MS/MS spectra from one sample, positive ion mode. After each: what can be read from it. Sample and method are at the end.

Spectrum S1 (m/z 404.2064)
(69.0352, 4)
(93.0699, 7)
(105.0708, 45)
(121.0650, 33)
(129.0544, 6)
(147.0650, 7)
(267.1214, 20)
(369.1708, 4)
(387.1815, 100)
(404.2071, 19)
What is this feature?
C22H30NO6+; most likely C22H26O6 as [M+NH4]+. No structure assigned. Observed at 31 s.
Ranked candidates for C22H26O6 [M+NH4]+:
- Cc1ccc(C2OC3COC(c4ccc(C)cc4)OC3C(C(O)CO)O2)cc1 (47%)
- Cc1cccc(C2OC3COC(c4cccc(C)c4)OC3C(C(O)CO)O2)c1 (6%)
- Cc1ccccc1C1OC2COC(c3ccccc3C)OC2C(C(O)CO)O1 (5%)
- Cc1ccc(C2OCC(C3OC(c4ccc(C)cc4)OC3C(O)CO)O2)cc1 (4%)
- not listed (38%)
Peaks:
- 404.2071: precursor
- 387.1815: C22H27O6+ loss of NH3
- 369.1708: C22H25O5+ loss of H2O + NH3
- 267.1214: C14H19O5+ loss of C8H11NO
- 147.0650: C6H11O4+
- 129.0544: C6H9O3+
- 121.0650: C8H9O+
- 105.0708: C8H9+
- 93.0699: C7H9+

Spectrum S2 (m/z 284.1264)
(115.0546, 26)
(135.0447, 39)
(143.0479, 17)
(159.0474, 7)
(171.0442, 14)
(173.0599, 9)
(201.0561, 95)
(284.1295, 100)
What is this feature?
Composition C17H18NO3+; not identified further. Class: Benzodioxoles. Observed at 43 s.
Peaks:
- 284.1295: precursor
- 201.0561: C12H9O3+ loss of C5H9N
- 173.0599: C11H9O2+ loss of C6H9NO
- 171.0442: C11H7O2+ loss of C6H11NO
- 135.0447: C8H7O2+ loss of C9H11NO
- 115.0546: C9H7+ loss of C8H11NO3

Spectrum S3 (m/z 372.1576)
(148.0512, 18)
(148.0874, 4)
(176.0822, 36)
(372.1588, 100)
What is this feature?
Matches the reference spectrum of Trazodone. Formula C19H22ClN5O, ion [M+H]+, structure O=c1n(CCCN2CCN(c3cccc(Cl)c3)CC2)nc2ccccn12. (Diazinanes). Observed at 43 s.
Peaks:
- 372.1588: precursor
- 176.0822: C9H10N3O+ (*CCCn1nc2ccccn2c1=O)
- 148.0874: C8H10N3+
- 148.0512: C7H6N3O+ (*Cn1nc2ccccn2c1=O)

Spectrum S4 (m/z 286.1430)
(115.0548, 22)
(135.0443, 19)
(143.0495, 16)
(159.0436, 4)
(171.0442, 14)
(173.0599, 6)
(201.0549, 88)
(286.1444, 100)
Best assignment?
Neutral formula C17H19NO3 ([M+H]+); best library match Piperine, SMILES O=C(C=CC=Cc1ccc2c(c1)OCO2)N1CCCCC1. (Alkaloids and derivatives). Observed at 46 s.
Peaks:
- 286.1444: precursor
- 201.0549: C12H9O3+ (*C(=O)C=CC=Cc1ccc2c(c1)OCO2)
- 173.0599: C11H9O2+ (*C=CC=Cc1ccc2c(c1)OCO2)
- 171.0442: C11H7O2+ loss of C6H13NO
- 159.0436: C10H7O2+ loss of C7H13NO
- 143.0495: C10H7O+ loss of C7H13NO2
- 135.0443: C8H7O2+ loss of C9H13NO
- 115.0548: C9H7+ loss of C8H13NO3

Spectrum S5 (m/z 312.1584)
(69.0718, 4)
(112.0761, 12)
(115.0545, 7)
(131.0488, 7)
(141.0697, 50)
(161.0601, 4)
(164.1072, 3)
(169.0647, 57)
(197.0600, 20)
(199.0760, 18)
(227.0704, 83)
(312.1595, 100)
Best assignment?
Composition C19H22NO3+; not identified further. Class: Benzodioxoles. Observed at 47 s.
Peaks:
- 312.1595: precursor
- 227.0704: C14H11O3+ loss of C5H11N
- 199.0760: C13H11O2+ loss of C6H11NO
- 197.0600: C13H9O2+ loss of C6H13NO
- 169.0647: C12H9O+ loss of C7H13NO2
- 164.1072: C10H14NO+ loss of C9H8O2
- 161.0601: C10H9O2+ loss of C9H13NO
- 141.0697: C11H9+ loss of C8H13NO3
- 131.0488: C9H7O+ loss of C10H15NO2
- 115.0545: C9H7+ loss of C10H15NO3
- 112.0761: C6H10NO+

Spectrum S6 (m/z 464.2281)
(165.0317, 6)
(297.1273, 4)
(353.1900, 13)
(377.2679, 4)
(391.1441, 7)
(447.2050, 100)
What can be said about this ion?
Formula C25H35N3O3 ([M+K]+), rings plus double bonds: 10. No structure assigned. Observed at 54 s.
Peaks:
- 447.2050: C25H32KN2O3+ loss of NH3
- 391.1441: C21H24KN2O3+ loss of C4H11N
- 353.1900: C21H30KO2+ loss of C4H5N3O
- 165.0317: C7H10KO2+

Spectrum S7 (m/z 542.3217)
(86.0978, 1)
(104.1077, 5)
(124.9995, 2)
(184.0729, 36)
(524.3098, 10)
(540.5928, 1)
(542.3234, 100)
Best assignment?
[M+H]+ of LPC 20:5, C28H48NO7P (rule-based lipid annotation). Observed at 60 s.
Peaks:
- 542.3234: precursor
- 184.0729: C5H15NO4P+
- 124.9995: C2H6O4P+
- 104.1077: C5H14NO+

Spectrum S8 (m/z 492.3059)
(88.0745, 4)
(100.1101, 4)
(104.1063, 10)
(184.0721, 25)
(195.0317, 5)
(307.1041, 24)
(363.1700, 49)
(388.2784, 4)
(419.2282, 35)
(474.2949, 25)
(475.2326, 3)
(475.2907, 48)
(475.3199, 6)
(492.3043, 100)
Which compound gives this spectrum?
LPC 16:2, C24H46NO7P, [M+H]+; lysophosphatidylcholine by its class-specific fragments. Observed at 62 s.
Peaks:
- 492.3043: precursor
- 184.0721: C9H12O4+•
- 104.1063: C5H14NO+

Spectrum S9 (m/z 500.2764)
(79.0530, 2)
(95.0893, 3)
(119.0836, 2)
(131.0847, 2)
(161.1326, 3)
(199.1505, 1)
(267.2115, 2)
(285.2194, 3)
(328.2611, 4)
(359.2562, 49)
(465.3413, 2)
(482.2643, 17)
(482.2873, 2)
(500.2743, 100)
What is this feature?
LPE 20:5, C25H42NO7P, [M+H]+; lysophosphatidylethanolamine by its class-specific fragments. Observed at 65 s.
Peaks:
- 500.2743: precursor
- 482.2643: C25H41NO6P+ loss of H2O
- 359.2562: C23H35O3+ loss of C2H8NO4P
- 267.2115: C20H27+
- 161.1326: C12H17+
- 131.0847: C10H11+

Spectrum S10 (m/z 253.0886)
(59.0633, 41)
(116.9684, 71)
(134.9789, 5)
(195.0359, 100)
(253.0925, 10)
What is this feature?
No annotation. Observed at 66 s.

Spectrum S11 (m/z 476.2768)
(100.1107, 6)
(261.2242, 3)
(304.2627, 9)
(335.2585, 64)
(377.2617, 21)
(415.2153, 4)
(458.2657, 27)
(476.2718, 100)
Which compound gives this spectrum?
[M+H]+ of LPE 18:3, C23H42NO7P (rule-based lipid annotation). Double-bond position and branching are not determined. Observed at 67 s.
Peaks:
- 458.2657: C23H41NO6P+ loss of H2O
- 335.2585: C21H35O3+ loss of C2H8NO4P
- 304.2627: C20H34NO+ loss of C3H9O6P

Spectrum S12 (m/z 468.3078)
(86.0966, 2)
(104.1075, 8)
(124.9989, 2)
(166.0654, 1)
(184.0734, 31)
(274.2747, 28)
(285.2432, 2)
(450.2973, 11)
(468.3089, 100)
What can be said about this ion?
Lipid: LPC 14:0 (C22H46NO7P, [M+H]+). Observed at 70 s.
Peaks:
- 468.3089: precursor
- 450.2973: C22H45NO6P+ loss of H2O
- 285.2432: C17H33O3+ loss of C5H14NO4P
- 274.2747: C16H36NO2+ loss of C6H11O5P
- 184.0734: C5H15NO4P+
- 124.9989: C2H6O4P+
- 104.1075: C5H14NO+
- 86.0966: C5H12N+

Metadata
Source: Homo sapiens
Sample: time: baseline before first ECT; treatment: electroconvulsive therapy; method: QTOF positive mode; clinical group: treatment-resistant depression; material: blood plasma
Study: Metabolomics Workbench ST000775 - GNPS - Michigan Biomarkers for Refractory Depression (Bluebird) metabolomics pilot study
